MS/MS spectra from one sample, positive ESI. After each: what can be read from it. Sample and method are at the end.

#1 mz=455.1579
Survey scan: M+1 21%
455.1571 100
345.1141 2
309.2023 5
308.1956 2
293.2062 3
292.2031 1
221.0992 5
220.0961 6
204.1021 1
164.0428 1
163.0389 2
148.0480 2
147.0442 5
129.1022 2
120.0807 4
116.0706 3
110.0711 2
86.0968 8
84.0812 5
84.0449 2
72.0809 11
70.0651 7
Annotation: Ion C22H28KN2O6+, likely [M+K]+ of C22H28N2O6; structure open. Class: Phenols. Another ion of the same compound would help confirm this. Observed at 456 s. CE 30.
Annotated peaks: 70.0651: C4H8N+ | 72.0809: C4H10N+ | 84.0449: C4H6NO+ | 84.0812: C5H10N+ | 86.0968: C5H12N+ | 116.0706: C5H10NO2+ | 120.0807: C8H10N+ | 129.1022: C6H13N2O+ | 147.0442: C9H7O2+ | 163.0389: C9H7O3+ | 204.1021: C12H14NO2+ | 220.0961: C12H14NO3+ | 455.1571: C22H28KN2O6+ (precursor)

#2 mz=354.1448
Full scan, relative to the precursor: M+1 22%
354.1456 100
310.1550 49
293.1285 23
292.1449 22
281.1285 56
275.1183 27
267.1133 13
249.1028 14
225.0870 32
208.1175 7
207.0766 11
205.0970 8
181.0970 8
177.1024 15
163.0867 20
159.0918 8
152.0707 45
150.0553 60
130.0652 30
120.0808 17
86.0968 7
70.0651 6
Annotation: Ion C19H20N3O4+, likely [M+H]+ of C19H19N3O4; structure open. Observed at 457 s. CE 30.
Annotated peaks: 70.0651: C4H8N+ | 86.0968: C5H12N+ | 120.0808: C8H10N+ | 130.0652: C9H8N+ | 150.0553: C8H8NO2+ | 152.0707: C8H10NO2+ | 159.0918: C10H11N2+ | 163.0867: C9H11N2O+ | 177.1024: C10H13N2O+ | 181.0970: C9H13N2O2+ | 205.0970: C11H13N2O2+ | 207.0766: C10H11N2O3+ | 225.0870: C10H13N2O4+ | 249.1028: C16H13N2O+ | 267.1133: C16H15N2O2+ (C3H5NO2 lost) | 275.1183: C18H15N2O+ (CH5NO3 lost) | 281.1285: C17H17N2O2+ (C2H3NO2 lost) | 292.1449: C18H18N3O+ (CH2O3 lost) | 293.1285: C18H17N2O2+ (CH3NO2 lost) | 310.1550: C18H20N3O2+ (CO2 lost) | 354.1456: C19H20N3O4+ (precursor)
Ranked candidates for C19H19N3O4 [M+H]+: 0.36 Cc1ncc(CO)c(C2NC(C(=O)O)Cc3c2[nH]c2ccccc32)c1O | 0.09 Cc1ncc(CO)c(C=NC(Cc2c[nH]c3ccccc23)C(=O)O)c1O | 0.03 O=C(O)C1=CC(=CC=NC(Cc2c[nH]c3ccccc23)C(=O)O)CCN1 | 0.52 none of these

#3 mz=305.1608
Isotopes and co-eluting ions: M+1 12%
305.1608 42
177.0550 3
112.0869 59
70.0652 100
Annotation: Tentative composition C15H21N4O3+. Observed at 457 s. CE 30.
Annotated peaks: 70.0652: C4H8N+ | 112.0869: C5H10N3+ | 305.1608: C15H21N4O3+ (precursor)
Ranked candidates for C15H20N4O3 [M+H]+: 0.13 COc1cc(C=CC(=O)NC2CCCN2C(=N)N)ccc1O (in silico) | 0.87 none of these

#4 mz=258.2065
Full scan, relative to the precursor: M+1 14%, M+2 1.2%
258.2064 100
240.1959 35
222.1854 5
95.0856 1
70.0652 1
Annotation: Ion C14H28NO3+, likely [M+H]+ of C14H27NO3; structure open. Observed at 458 s. CE 30.
Annotated peaks: 70.0652: C4H8N+ | 222.1854: C14H24NO+ (2 H2O lost) | 240.1959: C14H26NO2+ (H2O lost) | 258.2064: C14H28NO3+ (precursor)
Ranked candidates for C14H27NO3 [M+H]+: 0.21 CC1NC(CCCCCCCC(=O)O)CCC1O | 0.79 none of these

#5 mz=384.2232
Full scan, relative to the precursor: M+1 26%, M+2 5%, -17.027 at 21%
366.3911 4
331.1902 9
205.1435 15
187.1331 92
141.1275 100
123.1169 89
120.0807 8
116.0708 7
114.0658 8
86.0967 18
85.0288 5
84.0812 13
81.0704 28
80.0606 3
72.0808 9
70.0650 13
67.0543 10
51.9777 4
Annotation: Ion formula C16H34NO9+; adduct and structure open. Observed at 458 s. CE 30.
Annotated peaks: 67.0543: C5H7+ | 81.0704: C6H9+ | 85.0288: C4H5O2+ | 123.1169: C9H15+ | 141.1275: C9H17O+ | 187.1331: C10H19O3+ | 205.1435: C10H21O4+

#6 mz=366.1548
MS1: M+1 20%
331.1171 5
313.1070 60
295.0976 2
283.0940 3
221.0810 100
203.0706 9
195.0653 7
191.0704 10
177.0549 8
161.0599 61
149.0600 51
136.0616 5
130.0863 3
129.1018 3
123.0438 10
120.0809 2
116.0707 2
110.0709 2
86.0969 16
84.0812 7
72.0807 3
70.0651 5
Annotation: Ion formula C18H24NO7+; adduct and structure open. Observed at 459 s. CE 30.
Annotated peaks: 123.0438: C7H7O2+ | 149.0600: C9H9O2+ | 161.0599: C10H9O2+ | 177.0549: C10H9O3+ | 191.0704: C11H11O3+ | 195.0653: C10H11O4+ | 203.0706: C12H11O3+ | 221.0810: C12H13O4+ | 313.1070: C18H17O5+ (2 H2O + NH3 lost) | 331.1171: C18H19O6+ (H2O + NH3 lost)

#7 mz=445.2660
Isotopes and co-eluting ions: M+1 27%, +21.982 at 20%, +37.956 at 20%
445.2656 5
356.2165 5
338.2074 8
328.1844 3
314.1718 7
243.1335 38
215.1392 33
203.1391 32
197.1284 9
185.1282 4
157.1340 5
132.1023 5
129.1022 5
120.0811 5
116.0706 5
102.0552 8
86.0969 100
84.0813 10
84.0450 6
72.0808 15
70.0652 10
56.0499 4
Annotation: Ion C20H37N4O7+, likely [M+H]+ of C20H36N4O7; structure open. Observed at 459 s. CE 30.
Annotated peaks: 70.0652: C4H8N+ | 72.0808: C4H10N+ | 84.0450: C4H6NO+ | 84.0813: C5H10N+ | 86.0969: C5H12N+ | 102.0552: C4H8NO2+ | 116.0706: C5H10NO2+ | 120.0811: C8H10N+ | 129.1022: C6H13N2O+ | 132.1023: C6H14NO2+ | 157.1340: C8H17N2O+ | 197.1284: C10H17N2O2+ | 203.1391: C9H19N2O3+ | 215.1392: C10H19N2O3+ | 243.1335: C11H19N2O4+ | 314.1718: C14H24N3O5+ | 338.2074: C17H28N3O4+ | 445.2656: C20H37N4O7+ (precursor)
Ranked candidates for C20H36N4O7 [M+H]+: 0.10 CCC(C)C(NC(=O)C(C)NC(=O)C(CCC(=O)O)NC(=O)C(N)CC(C)C)C(=O)O (in silico) | 0.90 none of these

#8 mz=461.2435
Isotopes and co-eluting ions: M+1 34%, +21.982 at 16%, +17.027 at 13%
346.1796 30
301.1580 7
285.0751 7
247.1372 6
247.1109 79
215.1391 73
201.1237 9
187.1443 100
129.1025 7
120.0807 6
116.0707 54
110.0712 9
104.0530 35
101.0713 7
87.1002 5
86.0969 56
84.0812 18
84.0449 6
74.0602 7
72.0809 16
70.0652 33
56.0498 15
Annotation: Ion C20H37N4O6S+, likely [M+H]+ of C20H36N4O6S; structure open. Class: Carboxylic acids and derivatives. Observed at 460 s. CE 30.
Annotated peaks: 56.0498: C3H6N+ | 70.0652: C4H8N+ | 72.0809: C4H10N+ | 74.0602: C3H8NO+ | 84.0449: C4H6NO+ | 84.0812: C5H10N+ | 86.0969: C5H12N+ | 101.0713: C4H9N2O+ | 104.0530: C4H10NS+ | 110.0712: C5H8N3+ | 116.0707: C5H10NO2+ | 120.0807: C8H10N+ | 129.1025: C6H13N2O+ | 187.1443: C9H19N2O2+ | 201.1237: C9H17N2O3+ | 215.1391: C10H19N2O3+ | 247.1109: C10H19N2O3S+ | 247.1372: C12H23O3S+ | 301.1580: C14H25N2O3S+ | 346.1796: C15H28N3O4S+

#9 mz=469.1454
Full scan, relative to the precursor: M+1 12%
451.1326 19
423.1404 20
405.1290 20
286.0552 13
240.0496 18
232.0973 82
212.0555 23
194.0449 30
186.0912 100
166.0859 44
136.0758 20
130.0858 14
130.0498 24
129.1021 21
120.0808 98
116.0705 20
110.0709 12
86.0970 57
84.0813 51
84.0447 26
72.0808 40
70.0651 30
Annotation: Formula C20H24N2O11 ([M+H]+), rings plus double bonds: 10. No structure assigned. Observed at 460 s. CE 30.
Annotated peaks: 70.0651: C4H8N+ | 72.0808: C4H10N+ | 84.0447: C4H6NO+ | 84.0813: C5H10N+ | 86.0970: C5H12N+ | 116.0705: C5H10NO2+ | 120.0808: C8H10N+ | 129.1021: C6H13N2O+ | 130.0498: C5H8NO3+ | 130.0858: C6H12NO2+ | 136.0758: C8H10NO+ | 166.0859: C9H12NO2+ | 186.0912: C12H12NO+ | 194.0449: C9H8NO4+ | 212.0555: C9H10NO5+ | 232.0973: C13H14NO3+ | 240.0496: C10H10NO6+ | 286.0552: C11H12NO8+ | 405.1290: C19H21N2O8+ (CH2O2 + H2O lost) | 423.1404: C19H23N2O9+ (CH2O2 lost)

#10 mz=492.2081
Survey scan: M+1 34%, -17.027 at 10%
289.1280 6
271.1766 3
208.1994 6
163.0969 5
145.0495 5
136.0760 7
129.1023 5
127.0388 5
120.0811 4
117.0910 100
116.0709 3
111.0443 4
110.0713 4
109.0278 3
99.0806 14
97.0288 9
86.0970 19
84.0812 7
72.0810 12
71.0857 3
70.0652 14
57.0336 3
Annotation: The ion is best explained as C21H34NO12+. Observed at 461 s. CE 30.
Annotated peaks: 97.0288: C5H5O2+ | 99.0806: C6H11O+ | 117.0910: C6H13O2+ | 127.0388: C6H7O3+ | 145.0495: C6H9O4+ | 163.0969: C7H15O4+ | 289.1280: C13H21O7+

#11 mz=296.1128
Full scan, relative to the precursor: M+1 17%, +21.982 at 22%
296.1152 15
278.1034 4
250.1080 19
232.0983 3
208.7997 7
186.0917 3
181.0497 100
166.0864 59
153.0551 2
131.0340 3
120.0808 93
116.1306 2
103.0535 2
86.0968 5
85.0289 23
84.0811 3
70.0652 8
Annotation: Ion C14H18NO6+, likely [M+H]+ of C14H17NO6; structure open. Class: Carboxylic acids and derivatives. Observed at 462 s. CE 30.
Annotated peaks: 70.0652: C4H8N+ | 85.0289: C4H5O2+ | 86.0968: C5H12N+ | 120.0808: C8H10N+ | 166.0864: C9H12NO2+ | 181.0497: C9H9O4+ | 250.1080: C13H16NO4+ (CH2O2 lost) | 278.1034: C14H16NO5+ (H2O lost) | 296.1152: C14H18NO6+ (precursor)
Ranked candidates for C14H17NO6 [M+H]+: 0.20 O=C(CCC(O)C(=O)O)NC(Cc1ccccc1)C(=O)O (in silico) | 0.03 2-[[(1R)-1-carboxy-2-phenylethyl]amino]pentanedioic acid, O=C(O)CCC(NC(Cc1ccccc1)C(=O)O)C(=O)O | 0.77 none of these

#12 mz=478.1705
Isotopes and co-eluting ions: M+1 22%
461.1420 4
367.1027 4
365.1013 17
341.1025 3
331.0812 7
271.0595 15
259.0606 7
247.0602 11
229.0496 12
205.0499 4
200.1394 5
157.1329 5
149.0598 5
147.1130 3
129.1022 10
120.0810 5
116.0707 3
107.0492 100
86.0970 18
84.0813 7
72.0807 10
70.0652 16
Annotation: Ion C23H28NO10+, likely [M+NH4]+ of C23H24O10; structure open. Observed at 462 s. CE 30.
Annotated peaks: 107.0492: C7H7O+ | 149.0598: C9H9O2+ | 229.0496: C13H9O4+ | 247.0602: C13H11O5+ | 259.0606: C14H11O5+ | 271.0595: C15H11O5+ | 331.0812: C17H15O7+ | 365.1013: C21H17O6+ | 367.1027: C17H19O9+

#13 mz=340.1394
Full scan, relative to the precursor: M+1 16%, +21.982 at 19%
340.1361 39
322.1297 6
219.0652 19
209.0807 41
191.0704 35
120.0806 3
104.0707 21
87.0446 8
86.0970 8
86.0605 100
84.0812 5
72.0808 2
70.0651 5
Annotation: Ion C16H22NO7+, likely [M+H]+ of C16H21NO7; structure open. Class: Carboxylic acids and derivatives. Observed at 463 s. CE 30.
Annotated peaks: 70.0651: C4H8N+ | 84.0812: C5H10N+ | 86.0605: C4H8NO+ | 86.0970: C5H12N+ | 87.0446: C4H7O2+ | 104.0707: C4H10NO2+ | 191.0704: C11H11O3+ | 209.0807: C11H13O4+ | 219.0652: C12H11O4+ | 322.1297: C16H20NO6+ (H2O lost) | 340.1361: C16H22NO7+ (precursor)

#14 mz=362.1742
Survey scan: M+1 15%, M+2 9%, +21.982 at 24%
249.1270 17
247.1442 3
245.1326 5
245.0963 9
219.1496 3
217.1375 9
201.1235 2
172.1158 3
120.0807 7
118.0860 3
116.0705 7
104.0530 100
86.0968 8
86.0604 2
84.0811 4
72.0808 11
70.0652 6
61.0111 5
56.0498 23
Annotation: Ion C15H28N3O5S+, likely [M+H]+ of C15H27N3O5S; structure open. Class: Carboxylic acids and derivatives. Observed at 464 s. CE 30.
Annotated peaks: 56.0498: C3H6N+ | 61.0111: C2H5S+ | 70.0652: C4H8N+ | 72.0808: C4H10N+ | 86.0968: C5H12N+ | 104.0530: C4H10NS+ | 116.0705: C5H10NO2+ | 120.0807: C8H10N+ | 217.1375: C10H21N2OS+ | 245.0963: C10H17N2O3S+ | 245.1326: C11H21N2O2S+ | 249.1270: C10H21N2O3S+
Ranked candidates for C15H27N3O5S [M+H]+: 0.15 CSCCC(NC(=O)C(C)NC(C)=O)C(=O)NC(C(=O)O)C(C)C (in silico) | 0.85 none of these

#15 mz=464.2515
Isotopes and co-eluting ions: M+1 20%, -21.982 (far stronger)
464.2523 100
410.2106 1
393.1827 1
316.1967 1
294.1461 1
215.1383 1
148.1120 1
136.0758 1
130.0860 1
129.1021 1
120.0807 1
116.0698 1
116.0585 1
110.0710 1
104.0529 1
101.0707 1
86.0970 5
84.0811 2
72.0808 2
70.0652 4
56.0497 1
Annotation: Ion C25H35N3NaO4+, likely [M+Na]+ of C25H35N3O4; structure open. Class: Phenols. Another ion of the same compound would help confirm this. Observed at 464 s. CE 30.
Annotated peaks: 56.0497: C3H6N+ | 70.0652: C4H8N+ | 72.0808: C4H10N+ | 84.0811: C5H10N+ | 86.0970: C5H12N+ | 101.0707: C4H9N2O+ | 110.0710: C5H8N3+ | 116.0698: C5H10NO2+ | 120.0807: C8H10N+ | 129.1021: C6H13N2O+ | 130.0860: C6H12NO2+ | 136.0758: C8H10NO+ | 148.1120: C10H14N+ | 215.1383: C10H19N2O3+ | 294.1461: C17H21NNaO2+ | 464.2523: C25H35N3NaO4+ (precursor)

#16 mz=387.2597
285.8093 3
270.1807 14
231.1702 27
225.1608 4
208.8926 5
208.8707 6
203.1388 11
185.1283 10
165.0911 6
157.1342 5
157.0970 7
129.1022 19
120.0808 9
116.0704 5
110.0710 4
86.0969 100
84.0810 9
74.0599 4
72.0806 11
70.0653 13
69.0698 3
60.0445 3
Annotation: Ion C18H35N4O5+, likely [M+H]+ of C18H34N4O5; structure open. Class: Polypeptides. Observed at 464 s. CE 30.
Annotated peaks: 70.0653: C4H8N+ | 72.0806: C4H10N+ | 84.0810: C5H10N+ | 86.0969: C5H12N+ | 116.0704: C5H10NO2+ | 120.0808: C8H10N+ | 129.1022: C6H13N2O+ | 157.0970: C7H13N2O2+ | 157.1342: C8H17N2O+ | 165.0911: C10H13O2+ | 185.1283: C9H17N2O2+ | 203.1388: C9H19N2O3+ | 231.1702: C11H23N2O3+ | 270.1807: C13H24N3O3+

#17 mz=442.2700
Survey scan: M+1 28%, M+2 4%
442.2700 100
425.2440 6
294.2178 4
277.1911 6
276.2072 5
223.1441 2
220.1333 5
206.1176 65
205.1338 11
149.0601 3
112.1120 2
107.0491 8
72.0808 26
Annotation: Ion C25H36N3O4+, likely [M+H]+ of C25H35N3O4; structure open. Class: Phenols. Observed at 464 s. CE 30.
Annotated peaks: 72.0808: C4H10N+ | 107.0491: C7H7O+ | 149.0601: C9H9O2+ | 205.1338: C12H17N2O+ | 206.1176: C12H16NO2+ | 220.1333: C13H18NO2+ | 276.2072: C16H26N3O+ | 277.1911: C16H25N2O2+ | 294.2178: C16H28N3O2+ | 425.2440: C25H33N2O4+ (NH3 lost) | 442.2700: C25H36N3O4+ (precursor)
Ranked candidates for C25H35N3O4 [M+H]+: 0.17 NCCCCN(CCCNC(=O)CCc1ccc(O)cc1)C(=O)CCc1ccc(O)cc1 (in silico) | 0.03 O=C(CCc1ccc(O)cc1)NCCCCNCCCNC(=O)CCc1ccc(O)cc1 (in silico) | 0.80 none of these

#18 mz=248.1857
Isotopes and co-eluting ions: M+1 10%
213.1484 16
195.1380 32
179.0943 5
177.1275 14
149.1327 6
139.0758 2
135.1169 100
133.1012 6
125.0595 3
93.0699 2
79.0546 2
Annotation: Ion formula C12H26NO4+; adduct and structure open. Observed at 465 s. CE 30.
Annotated peaks: 133.1012: C10H13+ | 135.1169: C10H15+ | 149.1327: C11H17+ (CH9NO4 lost) | 177.1275: C12H17O+ (H9NO3 lost) | 195.1380: C12H19O2+ (2 H2O + NH3 lost) | 213.1484: C12H21O3+ (H2O + NH3 lost)

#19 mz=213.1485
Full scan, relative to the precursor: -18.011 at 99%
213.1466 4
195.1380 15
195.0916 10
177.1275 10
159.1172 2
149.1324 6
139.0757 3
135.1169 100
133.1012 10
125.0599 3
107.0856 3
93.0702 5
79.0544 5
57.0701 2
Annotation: Ion formula C12H21O3+; adduct and structure open. Observed at 465 s. CE 30.
Annotated peaks: 79.0544: C6H7+ | 93.0702: C7H9+ | 133.1012: C10H13+ (C2H8O3 lost) | 135.1169: C10H15+ (C2H6O3 lost) | 149.1324: C11H17+ (CH2O2 + H2O lost) | 177.1275: C12H17O+ (2 H2O lost) | 195.1380: C12H19O2+ (H2O lost) | 213.1466: C12H21O3+ (precursor)

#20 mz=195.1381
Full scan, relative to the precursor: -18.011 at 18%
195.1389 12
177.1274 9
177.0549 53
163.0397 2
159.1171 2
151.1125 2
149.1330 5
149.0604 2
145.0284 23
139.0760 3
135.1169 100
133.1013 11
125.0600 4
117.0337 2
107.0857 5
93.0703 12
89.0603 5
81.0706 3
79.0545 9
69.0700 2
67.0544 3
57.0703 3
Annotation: Ion formula C12H19O2+; adduct and structure open. Co-elutes with scan 18, which gives this ion as a fragment: possibly formed in the source. Observed at 466 s. CE 30.
Annotated peaks: 79.0545: C6H7+ | 93.0703: C7H9+ | 107.0857: C8H11+ (C4H8O2 lost) | 125.0600: C7H9O2+ (C5H10 lost) | 133.1013: C10H13+ (C2H6O2 lost) | 135.1169: C10H15+ (C2H4O2 lost) | 149.1330: C11H17+ (CH2O2 lost) | 177.1274: C12H17O+ (H2O lost) | 195.1389: C12H19O2+ (precursor)

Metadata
Instrument: Thermo Q Exactive Orbitrap
Study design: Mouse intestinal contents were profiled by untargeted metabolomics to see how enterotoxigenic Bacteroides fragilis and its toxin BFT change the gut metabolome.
Run type: pooled QC
This injection: chromatography: Reversed phase; Thermo Hypersil GOLD aQ (100 x 2.1mm,1.9um); material: Feces
Title: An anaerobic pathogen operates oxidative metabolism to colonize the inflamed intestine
